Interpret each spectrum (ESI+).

spec = Spectrum(Id=1, PrecursorMz=211.1329, ChargeState="1+", mz=np.array([193.1224, 165.1274, 147.1169, 151.1118, 211.1325, 127.0755, 109.0651, 133.1013, 107.0859, 81.0705, 95.0860, 175.1118, 93.0704, 165.0911]), y=np.array([1.00, 0.78, 0.53, 0.52, 0.50, 0.48, 0.42, 0.39, 0.38, 0.37, 0.35, 0.32, 0.30, 0.30]), annotation=["C12H17O2+", "C11H17O+", "C11H15+", "C10H15O+", "precursor", "C7H11O2+", "C7H9O+", "", "C8H11+", "C6H9+", "C7H11+", "C12H15O+", "C7H9+", "C10H13O2+"])
Assignment: Ion C12H19O3+, likely [M+H]+ of C12H18O3; structure open. Confidence 0.82. Elutes at 5.9 min.

spec = Spectrum(Id=2, PrecursorMz=193.1224, ChargeState="1+", mz=np.array([193.1220, 133.1013, 165.1274, 147.1169, 175.1118, 105.0703, 119.0859, 135.0806, 147.0804, 151.1118, 107.0859, 109.0652, 93.0704, 91.0548]), y=np.array([1.00, 0.69, 0.66, 0.54, 0.49, 0.43, 0.41, 0.35, 0.34, 0.31, 0.29, 0.28, 0.26, 0.23]), annotation=["precursor", "", "C11H17O+", "C11H15+", "C12H15O+", "C8H9+", "C9H11+", "", "C10H11O+", "C10H15O+", "C8H11+", "C7H9O+", "C7H9+", "C7H7+"])
Assignment: Ion formula C12H17O2+; adduct and structure open. Confidence 1.00. Elutes at 5.9 min.

spec = Spectrum(Id=3, PrecursorMz=267.1225, ChargeState="1+", mz=np.array([249.1126, 267.1222, 249.1489, 231.1378, 221.1173, 109.0651, 123.0806, 203.1429, 195.0653, 193.0495, 189.1273, 95.0497, 231.1023, 99.0445]), y=np.array([1.00, 0.81, 0.43, 0.27, 0.25, 0.19, 0.19, 0.18, 0.17, 0.17, 0.16, 0.16, 0.16, 0.15]), annotation=["C14H17O4+", "precursor", "", "", "C13H17O3+", "C7H9O+", "", "", "C10H11O4+", "C10H9O4+", "C13H17O+", "C6H7O+", "C14H15O3+", "C5H7O2+"])
Assignment: Ion formula C14H19O5+; adduct and structure open. Confidence 0.98. Elutes at 5.9 min.

spec = Spectrum(Id=4, PrecursorMz=237.1487, ChargeState="1+", mz=np.array([237.1477, 219.1380, 159.1169, 177.1274, 179.1066, 107.0859, 123.0807, 109.0651, 121.1014, 173.1325, 133.1013, 191.1067, 95.0861, 93.0704]), y=np.array([1.00, 0.53, 0.30, 0.29, 0.28, 0.25, 0.24, 0.24, 0.24, 0.22, 0.22, 0.22, 0.21, 0.21]), annotation=["precursor", "C14H19O2+", "C12H15+", "C12H17O+", "C11H15O2+", "C8H11+", "", "C7H9O+", "", "C13H17+", "", "C12H15O2+", "C7H11+", "C7H9+"])
Assignment: Ion formula C14H21O3+; adduct and structure open. Confidence 1.00. Elutes at 5.9 min.
Possible structures for C14H20O3 [M+H]+ (probability): CC(=O)C=C(C)C12OOC(C=C1C)CC2(C)C: 12%; not listed: 88%

spec = Spectrum(Id=5, PrecursorMz=288.1805, ChargeState="1+", mz=np.array([235.1329, 253.1434, 207.1380, 193.1224, 155.1067, 137.0962, 217.1224, 111.0808, 189.1274, 99.0445, 95.0860, 175.1118, 123.0807, 147.1169]), y=np.array([1.00, 0.98, 0.58, 0.47, 0.46, 0.40, 0.38, 0.33, 0.32, 0.23, 0.22, 0.21, 0.20, 0.18]), annotation=["C14H19O3+", "C14H21O4+", "C13H19O2+", "C12H17O2+", "C9H15O2+", "", "C14H17O2+", "C7H11O+", "C13H17O+", "C5H7O2+", "C7H11+", "C12H15O+", "", "C11H15+"])
Assignment: Ion C14H26NO5+, likely [M+NH4]+ of C14H22O5; structure open. Confidence 0.95. Elutes at 5.9 min.

spec = Spectrum(Id=6, PrecursorMz=181.1223, ChargeState="1+", mz=np.array([121.1014, 123.0806, 163.1117, 181.1222, 93.0704, 107.0859, 135.1169, 145.1012, 135.0806, 109.0651, 163.0755, 95.0497, 119.0858, 79.0548]), y=np.array([1.00, 0.65, 0.52, 0.51, 0.37, 0.36, 0.27, 0.27, 0.26, 0.26, 0.24, 0.24, 0.21, 0.20]), annotation=["", "", "C11H15O+", "precursor", "C7H9+", "C8H11+", "C10H15+", "C11H13+", "", "C7H9O+", "", "C6H7O+", "C9H11+", "C6H7+"])
Assignment: Ion formula C11H17O2+; adduct and structure open. Confidence 1.00. Elutes at 6.0 min.

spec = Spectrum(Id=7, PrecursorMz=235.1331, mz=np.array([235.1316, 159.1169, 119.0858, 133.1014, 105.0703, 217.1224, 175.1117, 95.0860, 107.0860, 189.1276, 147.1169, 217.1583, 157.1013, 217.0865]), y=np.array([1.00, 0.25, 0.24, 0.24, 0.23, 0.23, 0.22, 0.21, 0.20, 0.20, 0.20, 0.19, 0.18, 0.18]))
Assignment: No annotation. Elutes at 6.0 min.

spec = Spectrum(Id=8, PrecursorMz=199.1329, ChargeState="1+", mz=np.array([121.1015, 181.1224, 163.1118, 135.1169, 93.0704, 145.1013, 123.0807, 119.0859, 107.0859, 153.1274, 95.0861, 139.1118, 97.0653, 81.0705]), y=np.array([1.00, 0.80, 0.78, 0.50, 0.46, 0.43, 0.41, 0.35, 0.35, 0.31, 0.30, 0.28, 0.26, 0.24]), annotation=["", "C11H17O2+", "C11H15O+", "C10H15+", "C7H9+", "C11H13+", "", "C9H11+", "C8H11+", "", "C7H11+", "C9H15O+", "C6H9O+", "C6H9+"])
Assignment: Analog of 7-methylidene-10-oxo-4-propan-2-ylundec-5-enoic acid (C=C(C=CC(CCC(=O)O)C(C)C)CCC(C)=O); mass difference -54.0470, -C4H6. Likely C11H18O3, observed as [M+H]+. The link is tentative. Elutes at 6.0 min.

spec = Spectrum(Id=9, PrecursorMz=211.1329, ChargeState="1+", mz=np.array([193.1224, 165.1274, 211.1323, 147.1169, 127.0755, 151.1118, 95.0860, 133.1013, 81.0705, 99.0445, 107.0859, 109.0652, 109.1015, 119.0858]), y=np.array([1.00, 0.73, 0.60, 0.57, 0.54, 0.54, 0.49, 0.47, 0.42, 0.42, 0.41, 0.39, 0.35, 0.35]), annotation=["C12H17O2+", "C11H17O+", "precursor", "C11H15+", "C7H11O2+", "C10H15O+", "C7H11+", "", "C6H9+", "C5H7O2+", "C8H11+", "C7H9O+", "C8H13+", "C9H11+"])
Assignment: Ion C12H19O3+, likely [M+H]+ of C12H18O3; structure open. Confidence 0.82. Elutes at 6.0 min.

spec = Spectrum(Id=10, PrecursorMz=195.1380, ChargeState="1+", mz=np.array([137.0962, 135.1169, 107.0859, 195.1379, 177.1274, 123.0807, 93.0704, 121.1014, 159.1169, 149.0962, 135.0806, 95.0860, 137.0599, 109.0652]), y=np.array([1.00, 0.71, 0.61, 0.59, 0.58, 0.52, 0.50, 0.45, 0.43, 0.38, 0.38, 0.37, 0.35, 0.33]), annotation=["", "C10H15+", "C8H11+", "precursor", "C12H17O+", "", "C7H9+", "", "C12H15+", "C10H13O+", "", "C7H11+", "C8H9O2+", "C7H9O+"])
Assignment: Ion formula C12H19O2+; adduct and structure open. Confidence 1.00. Elutes at 6.0 min.

spec = Spectrum(Id=11, PrecursorMz=193.1224, ChargeState="1+", mz=np.array([193.1224, 133.1013, 135.1169, 147.1169, 119.0858, 105.0703, 175.1120, 175.1482, 147.0805, 135.0806, 107.0859, 151.1117, 109.0652, 165.1275]), y=np.array([1.00, 0.87, 0.65, 0.59, 0.54, 0.52, 0.47, 0.46, 0.39, 0.39, 0.39, 0.37, 0.36, 0.34]), annotation=["precursor", "", "C10H15+", "C11H15+", "C9H11+", "C8H9+", "C12H15O+", "", "C10H11O+", "", "C8H11+", "C10H15O+", "C7H9O+", "C11H17O+"])
Assignment: Ion formula C12H17O2+; adduct and structure open. Confidence 1.00. Elutes at 6.0 min.

spec = Spectrum(Id=12, PrecursorMz=237.1487, ChargeState="1+", mz=np.array([237.1474, 219.1380, 179.1067, 159.1169, 177.1274, 109.0652, 123.0806, 107.0859, 121.1015, 133.1013, 173.1326, 119.0858, 191.1431, 137.0962]), y=np.array([1.00, 0.53, 0.32, 0.32, 0.31, 0.30, 0.29, 0.25, 0.25, 0.23, 0.23, 0.22, 0.22, 0.22]), annotation=["precursor", "C14H19O2+", "C11H15O2+", "C12H15+", "C12H17O+", "C7H9O+", "", "C8H11+", "", "", "C13H17+", "C9H11+", "C13H19O+", ""])
Assignment: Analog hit: Dihydroartemisinin | CC1CCC2C(C)C(O)OC3OC4(C)CCC1C32OO4 | [M+H-2H2O]+ | delta -12.0000 | -C. That gives C14H21O3+. Treat the relationship as a lead only. Elutes at 6.0 min.

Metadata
Organism listed for the study: Lingulodinium
Mass spectrometer: Q Exactive
Study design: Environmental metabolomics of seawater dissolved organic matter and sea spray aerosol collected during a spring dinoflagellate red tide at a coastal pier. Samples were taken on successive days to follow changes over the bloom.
Setting: coastal pier, red tide bloom
Material: sea spray aerosol (PPL extracted)
Method: positive mode
Data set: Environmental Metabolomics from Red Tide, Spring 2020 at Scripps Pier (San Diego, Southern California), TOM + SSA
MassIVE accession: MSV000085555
